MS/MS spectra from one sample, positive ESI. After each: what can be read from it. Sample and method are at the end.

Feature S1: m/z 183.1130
43.021 23
45.036 24
56.051 55
56.944 35
68.052 80
70.066 88 C4H8N+
77.040 39
80.051 133 C5H6N+
81.047 24
82.053 151
84.960 51
96.075 52
97.077 999 C5H9N2+ (loss of C4H6O2)
97.970 38
98.061 389 C5H8NO+ (loss of C4H7NO)
98.980 73
121.076 42 C7H9N2+ (loss of C2H6O2)
123.087 26
139.087 183 C7H11N2O+ (loss of C2H4O)
141.959 28
165.110 45
ID: Composition C9H15N2O2+; not identified further. (p = 0.99). It comes off at 132 s.

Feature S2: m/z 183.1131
45.036 35
56.052 58
56.945 28
68.050 74 C4H6N+
70.066 51 C4H8N+
77.040 24
80.051 104
82.054 149
91.055 20
97.077 999 C5H9N2+ (loss of C4H6O2)
97.969 45
98.060 397 C5H8NO+ (loss of C4H7NO)
98.985 28
139.086 243 C7H11N2O+ (loss of C2H4O)
165.097 25
ID: Composition C9H15N2O2+; not identified further. (p = 0.99). It comes off at 136 s.

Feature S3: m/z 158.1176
41.040 75 C3H5+
41.045 125
43.059 51
55.057 58
56.050 87 C3H6N+
67.056 759 C5H7+ (loss of C3H9NO2)
77.039 102 C6H5+ (loss of C2H11NO2)
79.054 449 C6H7+ (loss of C2H9NO2)
81.068 193
84.958 72
89.046 275
91.055 275 C7H7+ (loss of CH9NO2)
93.070 300 C7H9+ (loss of CH7NO2)
95.086 999 C7H11+ (loss of CH5NO2)
98.059 116 C5H8NO+ (loss of C3H8O)
115.055 476
116.064 42
117.067 84
128.065 44
129.070 88
130.066 44
141.088 139
141.095 92
143.019 47
143.069 349
ID: C8H16NO2+; most likely C8H15NO2 as [M+H]+. No structure assigned. (p = 0.95). It comes off at 137 s.

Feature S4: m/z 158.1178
41.043 433
44.014 125 CH2NO+
55.056 603
67.056 553 C5H7+ (loss of C3H9NO2)
69.073 232
77.042 41
79.051 124
79.058 84
81.070 251 C6H9+ (loss of C2H7NO2)
91.055 291 C7H7+ (loss of CH9NO2)
95.087 999 C7H11+ (loss of CH5NO2)
115.060 101
117.061 203
156.083 59
ID: C8H16NO2+; most likely C8H15NO2 as [M+H]+. No structure assigned. Likely class: Oxanes. (p = 0.96). It comes off at 141 s.

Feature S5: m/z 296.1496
43.019 115 C2H3O+
46.073 113
91.056 159 C7H7+
128.060 238
129.070 90 C10H9+
131.051 120 C9H7O+
131.087 281 C10H11+
139.076 83 C8H11O2+
145.063 127
145.100 95
149.023 481 C8H5O3+
153.068 260
155.091 153
157.066 285 C11H9O+
169.100 91
171.080 103 C12H11O+
173.096 184 C12H13O+
179.088 234
183.077 154
185.061 310 C12H9O2+
189.093 96 C12H13O2+
197.096 234 C14H13O+ (loss of CH9NO4)
199.111 519 C14H15O+ (loss of CH7NO4)
201.090 124 C13H13O2+ (loss of C2H9NO3)
215.109 999 C14H15O2+ (loss of CH7NO3)
225.081 158
243.101 642 C15H15O3+ (loss of 2 H2O + NH3)
261.116 255
ID: C15H22NO5+; most likely C15H18O5 as [M+NH4]+. No structure assigned. (p = 0.94). It comes off at 149 s.

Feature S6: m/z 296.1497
43.021 189
59.053 164
77.041 178
117.070 185 C9H9+
128.061 145
141.069 152
145.066 154 C10H9O+
145.100 244 C11H13+
149.024 326 C8H5O3+
155.083 372
157.064 401 C11H9O+
158.071 242
159.122 175
166.075 220
173.098 632 C12H13O+
175.076 184 C11H11O2+
175.120 141
179.093 229 C7H15O5+
182.074 202
183.086 260
197.099 300
199.111 362 C14H15O+ (loss of CH7NO4)
201.087 167
203.067 183
215.107 999 C14H15O2+ (loss of CH7NO3)
233.119 212 C14H17O3+ (loss of CH5NO2)
243.102 766 C15H15O3+ (loss of 2 H2O + NH3)
261.109 466
ID: C15H22NO5+; most likely C15H18O5 as [M+NH4]+. No structure assigned. (p = 0.92). It comes off at 151 s.

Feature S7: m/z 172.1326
41.040 56
41.046 35
43.021 138
43.055 62 C3H7+
44.017 117
55.057 262
56.058 61
57.073 72
65.041 66
67.056 999 C5H7+
69.071 107 C5H9+
69.984 34
70.984 69
71.048 34
77.038 107 C6H5+ (loss of C3H13NO2)
79.055 229 C6H7+ (loss of C3H11NO2)
81.070 55 C6H9+ (loss of C3H9NO2)
83.084 74
84.961 313
91.054 129 C7H7+ (loss of C2H11NO2)
93.070 59 C7H9+ (loss of C2H9NO2)
95.085 238 C7H11+ (loss of C2H7NO2)
109.102 848 C8H13+ (loss of CH5NO2)
112.005 36
115.058 80
116.057 66
155.104 101
156.080 68
ID: Composition C9H18NO2+; not identified further. (p = 1.00). It comes off at 156 s.

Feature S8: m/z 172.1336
41.043 97
43.022 35
44.018 32
55.022 29
55.057 264
57.038 29
65.040 97
67.056 999 C5H7+
69.071 49 C5H9+
70.980 37
73.054 30
77.041 58
79.056 83
81.071 179 C6H9+ (loss of C3H9NO2)
83.086 75 C6H11+ (loss of C3H7NO2)
84.960 99
85.066 49 C5H9O+ (loss of C4H9NO)
91.055 105 C7H7+ (loss of C2H11NO2)
93.070 83 C7H9+ (loss of C2H9NO2)
95.086 101 C7H11+ (loss of C2H7NO2)
107.086 39
109.102 530 C8H13+ (loss of CH5NO2)
111.082 28
119.085 27
128.060 33
137.096 41 C9H13O+ (loss of H2O + NH3)
155.104 129
157.090 29
ID: Composition C9H18NO2+; not identified further. (p = 1.00). It comes off at 159 s.

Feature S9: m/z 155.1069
40.973 24
41.042 338
43.022 171
43.057 42
51.940 27
53.040 55 C4H5+
55.020 89
55.057 543
55.936 38
56.968 67
57.035 38
59.051 39
65.041 164
67.056 999 C5H7+ (loss of C4H8O2)
67.934 52
77.041 184
79.055 175 C6H7+ (loss of C3H8O2)
81.072 266 C6H9+ (loss of C3H6O2)
83.051 35
83.088 64
84.961 117
85.066 47 C5H9O+ (loss of C4H6O)
91.053 109 C7H7+ (loss of C2H8O2)
95.084 118 C7H11+ (loss of C2H4O2)
95.093 37
109.101 205 C8H13+ (loss of CH2O2)
128.065 29
137.099 59
ID: C9H15O2+; most likely C9H14O2 as [M+H]+. No structure assigned. (p = 0.96). It comes off at 163 s.

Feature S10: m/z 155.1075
41.042 236
43.021 38
43.059 71
51.028 21
55.056 256 C4H7+
55.060 54
55.948 81
56.966 55
57.034 44 C3H5O+ (loss of C6H10O)
59.051 78 C3H7O+ (loss of C6H8O)
65.041 210
67.056 999 C5H7+ (loss of C4H8O2)
67.936 101
77.041 146
79.057 96
81.039 26
81.070 72 C6H9+ (loss of C3H6O2)
83.089 53
91.055 193 C7H7+ (loss of C2H8O2)
115.052 31
119.087 47 C9H11+ (loss of 2 H2O)
139.053 34
155.104 36
ID: C9H15O2+; most likely C9H14O2 as [M+H]+. No structure assigned. (p = 0.95). It comes off at 167 s.

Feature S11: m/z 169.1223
41.044 54
43.025 165
45.035 84 C2H5O+
53.039 183 C4H5+
55.057 280
56.965 284
67.057 446
69.071 348 C5H9+
77.040 147 C6H5+ (loss of C4H12O2)
79.056 670 C6H7+ (loss of C4H10O2)
81.069 528 C6H9+ (loss of C4H8O2)
81.075 151
83.052 229
86.953 234
86.976 234
91.055 999 C7H7+ (loss of C3H10O2)
93.067 162
105.070 86 C8H9+ (loss of C2H8O2)
107.087 433 C8H11+ (loss of C2H6O2)
109.101 350 C8H13+ (loss of C2H4O2)
127.011 283
128.026 190
ID: Composition C10H17O2+; not identified further. (p = 1.00). It comes off at 202 s.

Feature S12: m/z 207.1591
41.042 59
43.021 31
45.037 999
55.057 124
57.073 247
89.061 516 C4H9O2+
101.097 110 C6H13O+
133.090 61
ID: Putatively Triethylene glycol monobutyl ether (C10H22O4, [M+H]+): CCCCOCCOCCOCCO. Belongs to Organic oxygen compounds / Organooxygen compounds. It comes off at 214 s.

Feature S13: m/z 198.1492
41.042 42
53.040 63
55.057 225
57.034 131 C3H5O+
67.057 302
69.071 144 C5H9+
77.039 587 C6H5+
79.055 999 C6H7+
81.034 78 C5H5O+
81.072 234
91.054 638 C7H7+
93.071 542 C7H9+
94.065 42 C6H8N+
97.067 256
107.080 179
107.089 90
117.065 141
135.116 454 C10H15+ (loss of CH5NO2)
145.103 209 C11H13+ (loss of 2 H2O + NH3)
ID: Composition C11H20NO2+; not identified further. (p = 1.00). It comes off at 219 s.

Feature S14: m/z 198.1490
41.043 379
55.021 336
55.058 234
57.071 179 C4H9+
65.038 127 C5H5+
67.056 387
69.037 131
69.071 999 C5H9+
77.039 709 C6H5+
79.056 841 C6H7+
81.070 160 C6H9+
82.064 143 C5H8N+
84.958 345
86.057 238
86.993 147
91.051 169
93.071 589 C7H9+
95.082 231
96.078 502
97.065 602 C6H9O+
107.088 571
109.102 206 C8H13+ (loss of C3H7NO2)
111.117 374 C8H15+ (loss of C3H5NO2)
121.107 130
135.103 137
135.117 847 C10H15+ (loss of CH5NO2)
152.142 535
153.127 220 C10H17O+ (loss of CH3NO)
ID: Composition C11H20NO2+; not identified further. (p = 0.99). It comes off at 232 s.
Chance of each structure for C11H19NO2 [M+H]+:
azacyclododecane-2,12-dione, O=C1CCCCCCCCCC(=O)N1, p=0.10
something else, p=0.90

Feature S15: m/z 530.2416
119.083 40
157.106 115
168.102 71 C9H14NO2+
175.079 97
181.101 74 C14H13+
183.120 422
193.089 51
201.126 104 C14H17O+
211.111 386 C15H15O+
229.125 999 C15H17O2+
231.070 265 C6H15O9+
247.133 101 C15H19O3+
249.077 174 C13H13O5+
254.110 29
269.096 60 C20H13O+
449.196 117 C27H29O6+ (loss of CH7NO3)
477.195 180 C28H29O7+ (loss of 2 H2O + NH3)
495.202 245 C28H31O8+ (loss of H2O + NH3)
513.200 125
513.224 83
530.240 127 C28H36NO9+ (precursor)
ID: C28H36NO9+; most likely C28H32O9 as [M+NH4]+. No structure assigned. (p = 0.94). It comes off at 233 s.

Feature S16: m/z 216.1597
41.044 151
43.058 99
44.014 211 CH2NO+
55.055 198 C4H7+
67.056 329
69.070 999 C5H9+
77.041 176
79.057 253
81.070 212 C6H9+
83.082 137
85.062 155
91.049 32
91.057 256
93.071 259 C7H9+
95.089 296
97.065 413 C6H9O+
107.084 535 C8H11+
114.093 216 C6H12NO+
121.101 185 C9H13+ (loss of C2H9NO3)
128.142 114
135.116 702 C10H15+ (loss of CH7NO3)
152.147 456
153.122 125
163.111 43
170.151 131
180.136 561
181.124 91 C11H17O2+ (loss of H2O + NH3)
198.145 399
ID: C11H22NO3+; most likely C11H21NO3 as [M+H]+. No structure assigned. Likely class: Fatty Acyls. (p = 0.98). It comes off at 234 s.
Chance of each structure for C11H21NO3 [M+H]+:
11-amino-11-oxoundecanoic acid, NC(=O)CCCCCCCCCC(=O)O (in silico), p=0.18
something else, p=0.82

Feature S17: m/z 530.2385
143.086 109 C11H11+
157.101 99 C12H13+
159.116 45 C12H15+
168.091 72
175.076 59 C11H11O2+
181.098 87
183.119 304 C14H15+
185.129 76
193.102 83 C15H13+
201.128 61 C14H17O+
211.112 313 C15H15O+
213.065 41
229.122 999 C15H17O2+
231.063 51
247.132 183 C15H19O3+
249.075 59 C13H13O5+
267.084 149 C13H15O6+
281.114 44
417.148 68
431.195 54
449.196 91 C27H29O6+ (loss of CH7NO3)
459.173 44
467.198 56
477.190 85 C28H29O7+ (loss of 2 H2O + NH3)
495.202 215 C28H31O8+ (loss of H2O + NH3)
513.213 105 C28H33O9+ (loss of NH3)
528.582 51
530.237 364 C28H36NO9+ (precursor)
ID: C28H36NO9+; most likely C28H32O9 as [M+NH4]+. No structure assigned. (p = 0.95). It comes off at 236 s.

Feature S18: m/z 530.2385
143.085 64 C11H11+
157.101 215 C12H13+
167.087 65 C13H11+
168.094 84
183.117 458 C14H15+
185.131 60
187.116 125
193.102 135 C15H13+
201.130 88 C14H17O+
203.069 97 C12H11O3+
211.109 318
229.123 999 C15H17O2+
231.067 162 C13H11O4+
247.126 153
249.077 65 C13H13O5+
267.084 256
299.127 72 C18H19O4+
403.173 95 C22H27O7+
413.172 60 C27H25O4+
431.179 117
449.191 125
459.173 95
459.193 76
467.212 64 C27H31O7+ (loss of CH5NO2)
477.175 77
477.202 116
495.198 381 C28H31O8+ (loss of H2O + NH3)
513.209 120 C28H33O9+ (loss of NH3)
ID: C28H36NO9+; most likely C28H32O9 as [M+NH4]+. No structure assigned. (p = 0.93). It comes off at 240 s.

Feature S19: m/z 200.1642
41.043 175
44.016 34
53.044 34
55.057 172
65.039 65 C5H5+
67.056 684 C5H7+
69.072 290
71.051 61
77.040 67 C6H5+
79.055 448 C6H7+
81.071 999 C6H9+
83.050 31
84.963 39
85.066 179 C5H9O+
91.055 161 C7H7+
93.070 174 C7H9+
95.086 935 C7H11+
105.072 113
109.063 35
112.956 31
119.083 55
121.101 126 C9H13+ (loss of C2H9NO2)
123.078 28
123.118 70 C9H15+ (loss of C2H7NO2)
137.132 49 C10H17+ (loss of CH5NO2)
147.115 133
165.126 135
183.138 114 C11H19O2+ (loss of NH3)
ID: Composition C11H22NO2+; not identified further. (p = 0.98). It comes off at 242 s.

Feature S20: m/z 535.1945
137.055 63
193.048 150
205.083 155 C10H14NaO3+
231.062 41 C11H12NaO4+
265.098 220
289.064 895
309.113 380
337.113 99
500.256 181
517.178 184
517.258 61
517.314 123
535.195 999 C28H32NaO9+ (precursor)
ID: C28H32NaO9+; most likely C28H32O9 as [M+Na]+. No structure assigned. This ion alone may not settle the call. (p = 0.91). It comes off at 242 s.

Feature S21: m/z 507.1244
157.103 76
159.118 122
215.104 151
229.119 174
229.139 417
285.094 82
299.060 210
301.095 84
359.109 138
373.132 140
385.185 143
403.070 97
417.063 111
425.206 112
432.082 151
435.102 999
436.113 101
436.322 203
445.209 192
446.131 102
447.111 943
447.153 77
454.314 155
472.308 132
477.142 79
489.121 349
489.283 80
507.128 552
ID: No confident match or formula. It comes off at 243 s.

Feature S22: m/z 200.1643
41.042 217
43.060 22
44.017 29
55.055 109 C4H7+
57.033 50 C3H5O+
65.039 137 C5H5+
66.046 40
67.056 525 C5H7+
69.072 191
71.049 83 C4H7O+
77.041 96
79.056 438 C6H7+
81.071 931 C6H9+
83.052 80
83.086 80 C6H11+
85.065 173 C5H9O+
91.054 178 C7H7+
93.072 239 C7H9+
95.086 999 C7H11+
97.067 32
105.070 90 C8H9+ (loss of C3H13NO2)
109.063 57
121.105 96
123.118 37
137.127 90
147.116 107 C11H15+ (loss of 2 H2O + NH3)
165.126 56 C11H17O+ (loss of H2O + NH3)
ID: Composition C11H22NO2+; not identified further. (p = 0.98). It comes off at 245 s.

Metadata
Source given for the study: unidentified soil organisms
MS platform: TripleTOF 5600
Sample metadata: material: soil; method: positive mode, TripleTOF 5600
Data set: Nitrogen deposition soil samples
Accession: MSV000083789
